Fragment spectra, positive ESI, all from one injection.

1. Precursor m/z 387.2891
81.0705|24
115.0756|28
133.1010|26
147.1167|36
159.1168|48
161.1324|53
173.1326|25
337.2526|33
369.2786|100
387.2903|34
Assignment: Composition C25H39O3+; not identified further. Confidence 1.00. Eluted at 5.3 min.
Peak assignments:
- 387.2903 precursor
- 369.2786 C25H37O2+ loss of H2O
- 337.2526 C24H33O+ loss of CH6O2
- 173.1326 C13H17+
- 161.1324 C12H17+
- 159.1168 C12H15+
- 147.1167 C11H15+
- 133.1010 C10H13+
- 115.0756 C6H11O2+
- 81.0705 C6H9+

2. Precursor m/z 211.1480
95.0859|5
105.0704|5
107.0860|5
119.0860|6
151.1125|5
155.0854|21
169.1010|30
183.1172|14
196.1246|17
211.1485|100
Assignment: Composition C16H19+; not identified further. Confidence 1.00. Eluted at 5.2 min.
Peak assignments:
- 211.1485 precursor
- 196.1246 C15H16+•
- 183.1172 C14H15+ loss of C2H4
- 169.1010 C13H13+ loss of C3H6
- 155.0854 C12H11+ loss of C4H8
- 119.0860 C9H11+ loss of C7H8
- 107.0860 C8H11+
- 105.0704 C8H9+
- 95.0859 C7H11+

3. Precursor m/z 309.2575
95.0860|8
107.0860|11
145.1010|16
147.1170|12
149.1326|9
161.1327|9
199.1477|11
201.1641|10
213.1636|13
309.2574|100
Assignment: Composition C23H33+; not identified further. This ion alone may not settle the call. Confidence 0.95. Eluted at 5.2 min.
Peak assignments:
- 309.2574 precursor
- 213.1636 C16H21+ loss of C7H12
- 201.1641 C15H21+
- 199.1477 C15H19+
- 161.1327 C12H17+
- 149.1326 C11H17+
- 147.1170 C11H15+
- 145.1010 C11H13+
- 107.0860 C8H11+
- 95.0860 C7H11+

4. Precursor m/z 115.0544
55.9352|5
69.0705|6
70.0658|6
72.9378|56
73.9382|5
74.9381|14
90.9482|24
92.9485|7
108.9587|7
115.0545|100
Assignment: No confident match or formula. Eluted at 5.2 min.

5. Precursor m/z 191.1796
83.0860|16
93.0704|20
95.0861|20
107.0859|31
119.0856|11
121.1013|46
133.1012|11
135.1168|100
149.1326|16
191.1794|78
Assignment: Composition C14H23+; not identified further. Confidence 1.00. Eluted at 5.5 min.
Peak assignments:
- 191.1794 precursor
- 149.1326 C11H17+ loss of C3H6
- 135.1168 C10H15+ loss of C4H8
- 133.1012 C10H13+ loss of C4H10
- 121.1013 C9H13+ loss of C5H10
- 119.0856 C9H11+ loss of C5H12
- 107.0859 C8H11+ loss of C6H12
- 95.0861 C7H11+ loss of C7H12
- 93.0704 C7H9+ loss of C7H14
- 83.0860 C6H11+

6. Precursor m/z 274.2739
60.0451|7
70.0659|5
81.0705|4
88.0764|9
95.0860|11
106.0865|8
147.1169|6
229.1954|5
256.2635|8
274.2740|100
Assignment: Composition C16H36NO2+; not identified further. Confidence 1.00. Eluted at 5.5 min.
Peak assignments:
- 274.2740 precursor
- 256.2635 C16H34NO+ loss of H2O
- 95.0860 C7H11+
- 81.0705 C6H9+

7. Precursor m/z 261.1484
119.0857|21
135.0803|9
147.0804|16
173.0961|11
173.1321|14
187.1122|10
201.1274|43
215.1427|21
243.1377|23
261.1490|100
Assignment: Composition C16H21O3+; not identified further. Confidence 1.00. Eluted at 5.3 min.
Peak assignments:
- 261.1490 precursor
- 243.1377 C16H19O2+ loss of H2O
- 215.1427 C15H19O+ loss of CH2O2
- 201.1274 C14H17O+ loss of C2H4O2
- 187.1122 C13H15O+ loss of C3H6O2
- 173.1321 C13H17+ loss of C3H4O3
- 173.0961 C12H13O+ loss of C4H8O2
- 147.0804 C10H11O+
- 135.0803 C9H11O+
- 119.0857 C9H11+

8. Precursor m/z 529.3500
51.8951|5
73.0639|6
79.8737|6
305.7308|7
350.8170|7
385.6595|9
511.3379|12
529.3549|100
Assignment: Unassigned. Eluted at 5.3 min.

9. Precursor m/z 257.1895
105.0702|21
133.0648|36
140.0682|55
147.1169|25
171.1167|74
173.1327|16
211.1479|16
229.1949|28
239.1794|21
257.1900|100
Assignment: Composition C18H25O+; not identified further. Confidence 0.99. Eluted at 5.4 min.
Peak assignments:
- 257.1900 precursor
- 239.1794 C18H23+ loss of H2O
- 229.1949 C17H25+ loss of CO
- 211.1479 C16H19+ loss of C2H6O
- 173.1327 C13H17+ loss of C5H8O
- 171.1167 C13H15+ loss of C5H10O
- 147.1169 C11H15+
- 133.0648 C9H9O+
- 105.0702 C8H9+

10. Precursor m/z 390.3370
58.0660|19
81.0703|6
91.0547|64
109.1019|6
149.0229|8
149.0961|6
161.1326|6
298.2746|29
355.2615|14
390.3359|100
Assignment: Likely formula C25H44NO2 ([M]+, ion C25H44NO2+). Likely class: Benzene and substituted derivatives. Confidence 0.91. Eluted at 5.6 min.
Peak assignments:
- 390.3359 precursor
- 298.2746 C18H36NO2+ loss of C7H8
- 161.1326 C12H17+
- 149.0961 C10H13O+
- 109.1019 C8H13+
- 91.0547 C7H7+
- 81.0703 C6H9+
- 58.0660 C3H8N+
Chance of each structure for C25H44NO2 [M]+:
- 0.20 C[N+](C)(CCCCCCCCCCCCCCCC(=O)O)Cc1ccccc1 (in silico)
- 0.03 COC(=O)CCCCCCCCCCCCCC[N+](C)(C)Cc1ccccc1 (in silico)
- 0.77 none of these

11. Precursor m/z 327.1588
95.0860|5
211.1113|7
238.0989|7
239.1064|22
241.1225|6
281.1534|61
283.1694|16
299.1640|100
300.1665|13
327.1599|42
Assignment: Composition C20H23O4+; not identified further. Confidence 1.00. Eluted at 5.3 min.
Peak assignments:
- 327.1599 precursor
- 299.1640 C19H23O3+ loss of CO
- 283.1694 C19H23O2+ loss of CO2
- 281.1534 C19H21O2+ loss of CH2O2
- 241.1225 C16H17O2+ loss of C4H6O2
- 239.1064 C16H15O2+ loss of C4H8O2
- 211.1113 C15H15O+
- 95.0860 C7H11+

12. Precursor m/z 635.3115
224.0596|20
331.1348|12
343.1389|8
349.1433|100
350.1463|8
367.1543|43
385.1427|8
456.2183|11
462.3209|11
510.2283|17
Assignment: No confident match or formula. Eluted at 5.2 min.

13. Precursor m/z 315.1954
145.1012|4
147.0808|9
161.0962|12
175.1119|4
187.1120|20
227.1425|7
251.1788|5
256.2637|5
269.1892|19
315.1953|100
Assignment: Composition C20H27O3+; not identified further. Confidence 1.00. Eluted at 5.5 min.
Peak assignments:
- 315.1953 precursor
- 227.1425 C16H19O+ loss of C4H8O2
- 187.1120 C13H15O+
- 175.1119 C12H15O+
- 161.0962 C11H13O+
- 147.0808 C10H11O+
- 145.1012 C11H13+

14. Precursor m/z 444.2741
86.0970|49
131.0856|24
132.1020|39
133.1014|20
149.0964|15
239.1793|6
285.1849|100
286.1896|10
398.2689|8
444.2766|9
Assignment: Likely formula C26H37NO5 ([M+H]+, ion C26H38NO5+). Likely class: Prenol lipids. Confidence 0.87. Eluted at 5.4 min.
Peak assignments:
- 444.2766 precursor
- 398.2689 C25H36NO3+ loss of CH2O2
- 285.1849 C19H25O2+
- 239.1793 C18H23+
- 149.0964 C10H13O+
- 133.1014 C10H13+
- 132.1020 C6H14NO2+
- 131.0856 C10H11+
- 86.0970 C5H12N+
Chance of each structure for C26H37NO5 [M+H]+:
- 0.10 CCC(C)C(NC(=O)C(C)c1ccc2c(c1)CCC1C(C)(C(=O)O)CCCC21C)C(=O)O (in silico)
- 0.90 none of these

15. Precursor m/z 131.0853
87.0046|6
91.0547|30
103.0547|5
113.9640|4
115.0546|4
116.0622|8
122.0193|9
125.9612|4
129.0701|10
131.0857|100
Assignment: Composition C10H11+; not identified further. Confidence 0.94. Eluted at 5.2 min.
Peak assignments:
- 131.0857 precursor
- 116.0622 C9H8+•
- 115.0546 C9H7+ loss of CH4
- 103.0547 C8H7+ loss of C2H4
- 91.0547 C7H7+ loss of C3H4

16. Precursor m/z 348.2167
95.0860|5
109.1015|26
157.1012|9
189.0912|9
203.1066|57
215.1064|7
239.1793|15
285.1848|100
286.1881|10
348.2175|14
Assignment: Composition C20H30NO4+; not identified further. Confidence 1.00. Eluted at 5.2 min.
Peak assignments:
- 348.2175 precursor
- 285.1848 C19H25O2+ loss of CH5NO2
- 239.1793 C18H23+
- 215.1064 C14H15O2+
- 203.1066 C13H15O2+
- 189.0912 C12H13O2+
- 157.1012 C12H13+
- 109.1015 C8H13+
- 95.0860 C7H11+

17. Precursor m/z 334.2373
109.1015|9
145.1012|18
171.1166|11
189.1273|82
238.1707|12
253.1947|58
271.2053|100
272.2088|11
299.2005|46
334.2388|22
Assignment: Likely formula C20H28O3 ([M+NH4]+, ion C20H32NO3+). Confidence 0.99. Eluted at 5.3 min.
Peak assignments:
- 334.2388 precursor
- 299.2005 C20H27O2+ loss of H2O + NH3
- 271.2053 C19H27O+ loss of CH5NO2
- 253.1947 C19H25+ loss of CH7NO3
- 189.1273 C13H17O+
- 171.1166 C13H15+
- 145.1012 C11H13+
- 109.1015 C8H13+
Chance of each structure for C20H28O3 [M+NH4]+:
- 0.18 CC(C)(O)c1ccc2c(c1)CCC1C(C)(C(=O)O)CCCC21C
- 0.06 Majusanic acid E, CC(CO)c1ccc2c(c1)CCC1C(C)(C(=O)O)CCCC21C
- 0.76 none of these

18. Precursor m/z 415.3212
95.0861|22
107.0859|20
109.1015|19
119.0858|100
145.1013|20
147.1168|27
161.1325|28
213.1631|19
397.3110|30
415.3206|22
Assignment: Composition C27H43O3+; not identified further. Likely class: Steroids and steroid derivatives. Confidence 1.00. Eluted at 5.5 min.
Peak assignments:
- 415.3206 precursor
- 397.3110 C27H41O2+ loss of H2O
- 213.1631 C16H21+
- 161.1325 C12H17+
- 147.1168 C11H15+
- 145.1013 C11H13+
- 119.0858 C9H11+
- 109.1015 C8H13+
- 107.0859 C8H11+
- 95.0861 C7H11+
Chance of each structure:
- 0.07 CC(CCCC(C)C1CCC2C3=CC=C4CC(O)CCC4(C)C3CCC21C)C(=O)O as [M+H]+
- 0.05 trihydroxycholestanoic acid, CC(CCCC(C)C1CCC2C3C(O)CC4CC(O)CCC4(C)C3CC(O)C12C)C(=O)O as [M+H-2H2O]+
- 0.88 none of these

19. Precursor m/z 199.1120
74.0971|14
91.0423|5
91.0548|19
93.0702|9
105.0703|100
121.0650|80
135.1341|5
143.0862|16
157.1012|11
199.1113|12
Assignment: Likely formula C14H14O ([M+H]+, ion C14H15O+). Confidence 1.00. Eluted at 5.5 min.
Peak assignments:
- 199.1113 precursor
- 157.1012 C12H13+ loss of C2H2O
- 143.0862 C11H11+ loss of C3H4O
- 121.0650 C8H9O+ loss of C6H6
- 105.0703 C8H9+ loss of C6H6O
- 93.0702 C7H9+
- 91.0548 C7H7+
Chance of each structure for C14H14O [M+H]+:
- 0.35 4-Phenethylphenol, Oc1ccc(CCc2ccccc2)cc1
- 0.06 3-phenethylphenol, Oc1cccc(CCc2ccccc2)c1
- 0.59 none of these

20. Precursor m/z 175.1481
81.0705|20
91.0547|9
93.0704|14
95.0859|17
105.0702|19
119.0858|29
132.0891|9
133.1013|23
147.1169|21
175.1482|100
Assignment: Composition C13H19+; not identified further. Confidence 1.00. Eluted at 5.4 min.
Peak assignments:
- 175.1482 precursor
- 147.1169 C11H15+ loss of C2H4
- 133.1013 C10H13+ loss of C3H6
- 119.0858 C9H11+ loss of C4H8
- 105.0702 C8H9+ loss of C5H10
- 95.0859 C7H11+ loss of C6H8
- 93.0704 C7H9+ loss of C6H10
- 91.0547 C7H7+ loss of C6H12
- 81.0705 C6H9+ loss of C7H10

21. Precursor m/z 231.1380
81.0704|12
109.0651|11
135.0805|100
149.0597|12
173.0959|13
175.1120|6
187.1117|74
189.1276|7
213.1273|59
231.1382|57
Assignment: Composition C15H19O2+; not identified further. Confidence 1.00. Eluted at 5.5 min.
Peak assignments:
- 231.1382 precursor
- 213.1273 C15H17O+ loss of H2O
- 189.1276 C13H17O+ loss of C2H2O
- 187.1117 C13H15O+ loss of C2H4O
- 175.1120 C12H15O+ loss of C3H4O
- 173.0959 C12H13O+ loss of C3H6O
- 149.0597 C9H9O2+ loss of C6H10
- 135.0805 C9H11O+ loss of C6H8O
- 109.0651 C7H9O+
- 81.0704 C6H9+
Chance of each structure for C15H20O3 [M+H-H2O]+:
- 0.16 Cc1ccc2c(c1C)OC(C)(CCC(=O)O)CC2
- 0.84 none of these

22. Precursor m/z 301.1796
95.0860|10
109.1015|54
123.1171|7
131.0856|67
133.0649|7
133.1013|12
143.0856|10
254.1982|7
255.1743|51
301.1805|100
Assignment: Composition C19H25O3+; not identified further. Likely class: Prenol lipids. Confidence 1.00. Eluted at 5.4 min.
Peak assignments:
- 301.1805 precursor
- 255.1743 C18H23O+ loss of CH2O2
- 143.0856 C11H11+
- 133.1013 C10H13+
- 133.0649 C9H9O+
- 131.0856 C10H11+
- 123.1171 C9H15+
- 109.1015 C8H13+
- 95.0860 C7H11+

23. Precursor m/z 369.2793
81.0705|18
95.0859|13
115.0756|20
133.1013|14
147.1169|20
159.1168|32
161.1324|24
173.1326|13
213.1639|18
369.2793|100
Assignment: Composition C25H37O2+; not identified further. Likely class: Steroids and steroid derivatives. Confidence 1.00. Eluted at 5.3 min.
Peak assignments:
- 369.2793 precursor
- 213.1639 C16H21+
- 173.1326 C13H17+
- 161.1324 C12H17+
- 159.1168 C12H15+
- 147.1169 C11H15+
- 133.1013 C10H13+
- 115.0756 C6H11O2+
- 95.0859 C7H11+
- 81.0705 C6H9+

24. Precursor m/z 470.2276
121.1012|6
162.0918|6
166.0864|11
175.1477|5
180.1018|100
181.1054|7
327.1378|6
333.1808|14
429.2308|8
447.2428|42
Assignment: No confident match or formula. Eluted at 5.2 min.

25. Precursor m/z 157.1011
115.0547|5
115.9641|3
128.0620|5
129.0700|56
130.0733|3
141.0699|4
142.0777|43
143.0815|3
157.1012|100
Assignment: Composition C12H13+; not identified further. Confidence 1.00. Eluted at 5.2 min.
Peak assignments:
- 157.1012 precursor
- 142.0777 C11H10+•
- 141.0699 C11H9+ loss of CH4
- 129.0700 C10H9+ loss of C2H4
- 115.0547 C9H7+ loss of C3H6

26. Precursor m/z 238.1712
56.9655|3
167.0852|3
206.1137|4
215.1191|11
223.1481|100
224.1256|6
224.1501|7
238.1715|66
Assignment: Not annotated. Eluted at 5.3 min.

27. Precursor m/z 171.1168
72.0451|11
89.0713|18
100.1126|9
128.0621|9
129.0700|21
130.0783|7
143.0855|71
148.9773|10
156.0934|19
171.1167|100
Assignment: Composition C13H15+; not identified further. May be an in-source fragment. Confidence 0.98. Eluted at 5.3 min.
Peak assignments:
- 171.1167 precursor
- 156.0934 C12H12+•
- 143.0855 C11H11+ loss of C2H4
- 129.0700 C10H9+ loss of C3H6
- 128.0621 C10H8+•

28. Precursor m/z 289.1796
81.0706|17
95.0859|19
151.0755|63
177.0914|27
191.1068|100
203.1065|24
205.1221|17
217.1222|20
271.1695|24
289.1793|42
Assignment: Composition C18H25O3+; not identified further. Confidence 0.99. Eluted at 5.2 min.
Peak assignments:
- 289.1793 precursor
- 271.1695 C18H23O2+ loss of H2O
- 217.1222 C14H17O2+ loss of C4H8O
- 205.1221 C13H17O2+ loss of C5H8O
- 203.1065 C13H15O2+ loss of C5H10O
- 191.1068 C12H15O2+ loss of C6H10O
- 177.0914 C11H13O2+
- 151.0755 C9H11O2+
- 95.0859 C7H11+
- 81.0706 C6H9+

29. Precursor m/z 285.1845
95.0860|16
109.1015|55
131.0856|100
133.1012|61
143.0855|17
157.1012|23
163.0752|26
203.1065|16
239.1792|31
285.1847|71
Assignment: Composition C19H25O2+; not identified further. Confidence 1.00. Eluted at 5.2 min.
Peak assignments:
- 285.1847 precursor
- 239.1792 C18H23+ loss of CH2O2
- 203.1065 C13H15O2+ loss of C6H10
- 163.0752 C10H11O2+
- 157.1012 C12H13+
- 143.0855 C11H11+
- 133.1012 C10H13+
- 131.0856 C10H11+
- 109.1015 C8H13+
- 95.0860 C7H11+

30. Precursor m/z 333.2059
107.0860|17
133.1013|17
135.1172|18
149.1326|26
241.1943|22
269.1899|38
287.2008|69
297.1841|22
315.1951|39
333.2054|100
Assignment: Likely formula C20H28O4 ([M+H]+, ion C20H29O4+). Confidence 0.90. Eluted at 5.5 min.
Peak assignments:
- 333.2054 precursor
- 315.1951 C20H27O3+ loss of H2O
- 287.2008 C19H27O2+ loss of CH2O2
- 269.1899 C19H25O+ loss of CH2O2 + H2O
- 149.1326 C11H17+
- 135.1172 C10H15+
- 133.1013 C10H13+
- 107.0860 C8H11+
Chance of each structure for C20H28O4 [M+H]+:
- 0.26 pinusolidic acid, C=C1CCC2C(C)(C(=O)O)CCCC2(C)C1CCC1=CCOC1=O
- 0.07 CC1CCC2C3(C)CCCC2(OC3=O)C1(C)CCC1=CC(=O)OC1
- 0.67 none of these

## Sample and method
Sample origin: Rattus norvegicus
MS platform: Q Exactive
Latitude and longitude as deposited: 42.06 N, 87.67 W
Extract: methanol-water methanol-water (1:1)
Strain: Sprague Dawley
Time: time point 2
Method: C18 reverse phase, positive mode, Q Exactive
Material: feces
Treatment: prebiotic diet (GOS and polydextrose)
Data set: ONR Primary - Stool and Plasma
